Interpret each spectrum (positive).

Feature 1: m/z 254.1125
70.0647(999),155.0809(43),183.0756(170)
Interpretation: The ion is C11H16N3O4+. Confidence 0.99. Elutes at 4.8 min. Energy setting: 35.
Peaks: 70.0647: C4H8N+; 155.0809: C7H11N2O2+; 183.0756: C8H11N2O3+

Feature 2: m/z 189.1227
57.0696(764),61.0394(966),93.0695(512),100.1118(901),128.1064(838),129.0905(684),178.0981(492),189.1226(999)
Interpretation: The ion is C8H17N2O3+. Confidence 0.99. Elutes at 4.8 min. Energy setting: 35.
Peaks: 57.0696: C4H9+; 93.0695: C7H9+; 100.1118: C6H14N+; 128.1064: C7H14NO+; 129.0905: C7H13O2+; 189.1226: precursor

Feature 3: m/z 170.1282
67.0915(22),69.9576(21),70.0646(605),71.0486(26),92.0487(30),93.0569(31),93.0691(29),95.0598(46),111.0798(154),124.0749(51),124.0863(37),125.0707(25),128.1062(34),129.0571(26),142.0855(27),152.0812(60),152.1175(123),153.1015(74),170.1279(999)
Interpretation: The ion is C8H16N3O+. Confidence 0.98. Elutes at 4.7 min. Energy setting: 35.
Peaks: 70.0646: C4H8N+; 71.0486: C4H7O+; 92.0487: C6H6N+; 93.0691: C7H9+; 95.0598: C5H7N2+; 111.0798: C7H11O+; 124.0749: C7H10NO+; 124.0863: C6H10N3+; 125.0707: C6H9N2O+; 128.1062: C7H14NO+; 152.1175: C8H14N3+; 153.1015: C8H13N2O+; 170.1279: precursor

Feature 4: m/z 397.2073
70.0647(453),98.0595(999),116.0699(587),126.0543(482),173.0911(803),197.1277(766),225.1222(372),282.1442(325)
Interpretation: Likely formula C18H28N4O6 ([M+H]+, ion C18H29N4O6+). Class: Polypeptides. Confidence 0.96. Elutes at 4.6 min. Energy setting: 35.
Candidates for C18H28N4O6 [M+H]+, with the chance of each: CC(C)C(NC(=O)C1CCCN1C=O)C(=O)NCC(=O)N1CCCC1C(=O)O (in silico), p=0.20; not listed, p=0.80
Peaks: 70.0647: C4H8N+; 98.0595: C5H8NO+; 116.0699: C5H10NO2+; 126.0543: C6H8NO2+; 173.0911: C7H13N2O3+; 197.1277: C10H17N2O2+; 225.1222: C11H17N2O3+; 282.1442: C13H20N3O4+

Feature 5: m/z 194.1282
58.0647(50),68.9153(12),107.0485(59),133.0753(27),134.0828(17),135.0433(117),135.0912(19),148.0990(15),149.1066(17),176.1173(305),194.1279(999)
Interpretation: The ion is C10H16N3O+. Confidence 0.98. Elutes at 4.8 min. Energy setting: 35.
Peaks: 58.0647: C3H8N+; 107.0485: C7H7O+; 133.0753: C8H9N2+; 135.0912: C8H11N2+; 149.1066: C9H13N2+; 176.1173: C10H14N3+; 194.1279: precursor

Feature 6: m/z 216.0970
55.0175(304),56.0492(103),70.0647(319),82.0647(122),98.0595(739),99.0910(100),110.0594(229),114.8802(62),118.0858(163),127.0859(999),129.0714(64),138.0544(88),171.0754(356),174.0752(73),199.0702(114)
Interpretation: Likely formula C8H13N3O4 ([M+H]+, ion C8H14N3O4+). Confidence 0.86. Elutes at 4.7 min. Energy setting: 35.
Peaks: 55.0175: C3H3O+; 56.0492: C3H6N+; 70.0647: C4H8N+; 82.0647: C5H8N+; 98.0595: C5H8NO+; 99.0910: C5H11N2+; 110.0594: C6H8NO+; 118.0858: C5H12NO2+; 127.0859: C6H11N2O+; 138.0544: C7H8NO2+; 171.0754: C7H11N2O3+; 174.0752: C7H12NO4+; 199.0702: C8H11N2O4+

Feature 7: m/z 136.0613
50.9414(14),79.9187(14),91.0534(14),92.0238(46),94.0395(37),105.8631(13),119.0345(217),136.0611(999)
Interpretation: The ion is C5H6N5+. Class: Imidazopyrimidines. Confidence 1.00. Elutes at 4.8 min. Energy setting: 35.
Peaks: 92.0238: C4H2N3+; 94.0395: C4H4N3+; 119.0345: C5H3N4+; 136.0611: precursor

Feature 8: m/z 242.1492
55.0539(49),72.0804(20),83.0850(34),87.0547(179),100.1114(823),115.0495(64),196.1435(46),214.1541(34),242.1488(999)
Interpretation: Likely formula C11H19N3O3 ([M+H]+, ion C11H20N3O3+). Class: Carboxylic acids and derivatives. Confidence 0.76. Elutes at 4.6 min. Energy setting: 35.
Peaks: 55.0539: C4H7+; 83.0850: C6H11+; 87.0547: C3H7N2O+; 100.1114: C6H14N+; 115.0495: C4H7N2O2+; 196.1435: C10H18N3O+; 214.1541: C10H20N3O2+; 242.1488: precursor

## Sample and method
Organism: Homo sapiens
MS platform: Obitrap ID-X Tribrid
Material: tibial bone
Clinical group: deceased body donor
Method: HILIC, positive ESI, metabolomics
Decomposition stage: Fresh
Time: 2-10 days (fresh, pre-placement)
Data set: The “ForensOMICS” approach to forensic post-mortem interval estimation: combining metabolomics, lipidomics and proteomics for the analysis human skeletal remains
